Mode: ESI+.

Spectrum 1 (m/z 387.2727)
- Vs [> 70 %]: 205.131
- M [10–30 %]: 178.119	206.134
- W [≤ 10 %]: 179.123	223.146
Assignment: Ion formula C20H36N4NaO2+; adduct and structure open. (p = 0.98). It comes off at 212 s.
Peaks:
205.131 = C10H18N2NaO+
178.119 = C9H17NNaO+

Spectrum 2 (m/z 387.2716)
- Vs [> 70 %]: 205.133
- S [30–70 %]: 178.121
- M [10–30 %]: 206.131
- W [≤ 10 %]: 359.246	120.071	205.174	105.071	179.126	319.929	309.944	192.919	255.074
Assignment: Ion formula C20H36N4NaO2+; adduct and structure open. (p = 0.98). It comes off at 213 s.
Peaks:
205.133 = C12H17N2O+
105.071 = C8H9+

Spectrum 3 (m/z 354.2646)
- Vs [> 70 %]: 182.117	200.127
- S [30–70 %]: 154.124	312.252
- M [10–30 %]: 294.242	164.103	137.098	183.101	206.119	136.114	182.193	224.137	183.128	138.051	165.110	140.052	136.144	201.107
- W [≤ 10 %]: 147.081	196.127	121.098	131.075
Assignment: Ion formula C20H36NO4+; adduct and structure open. (p = 0.91). It comes off at 367 s.
Peaks:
312.252 = C18H34NO3+ loss of C2H2O
294.242 = C18H32NO2+ loss of C2H4O2
200.127 = C10H18NO3+
183.101 = C10H15O3+
182.117 = C10H16NO2+
165.110 = C7H17O4+
147.081 = C10H11O+

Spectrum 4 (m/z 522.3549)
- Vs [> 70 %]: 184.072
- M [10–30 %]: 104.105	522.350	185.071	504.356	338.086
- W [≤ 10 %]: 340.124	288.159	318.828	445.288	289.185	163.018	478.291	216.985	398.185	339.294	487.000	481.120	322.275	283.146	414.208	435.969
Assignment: Ion formula C26H53NO7P+; adduct and structure open. Likely class: Glycerophospholipids. (p = 0.99). It comes off at 371 s.
Peaks:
522.350 = precursor
478.291 = C23H45NO7P+ loss of C3H8
322.275 = C20H36NO2+
184.072 = C5H15NO4P+

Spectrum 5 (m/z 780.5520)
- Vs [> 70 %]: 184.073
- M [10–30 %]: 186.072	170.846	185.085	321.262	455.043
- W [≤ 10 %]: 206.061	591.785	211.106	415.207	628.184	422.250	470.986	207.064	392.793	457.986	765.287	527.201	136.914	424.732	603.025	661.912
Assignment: PC 36:5, C44H78NO8P, [M+H]+; phosphatidylcholine by its class-specific fragments. It comes off at 392 s.
Peaks:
321.262 = C17H37O5+
207.064 = C11H11O4+
206.061 = C14H8NO+
184.073 = C5H15NO4P+

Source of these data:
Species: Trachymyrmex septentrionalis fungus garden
Instrument: maXis
Study design: Fungus gardens of the ant Trachymyrmex septentrionalis were extracted and profiled by LC-MS/MS for metabolomics. Samples are numbered fungus garden extracts with no explicit treatment groups, alongside methanol blanks and standard mixes.
Extract: DCM:MeOH 2:1
Method: C18 UHPLC, maXis Q-TOF ESI
Material: fungus garden
Data set: 20180213 NSF FGA metadata MassIVE
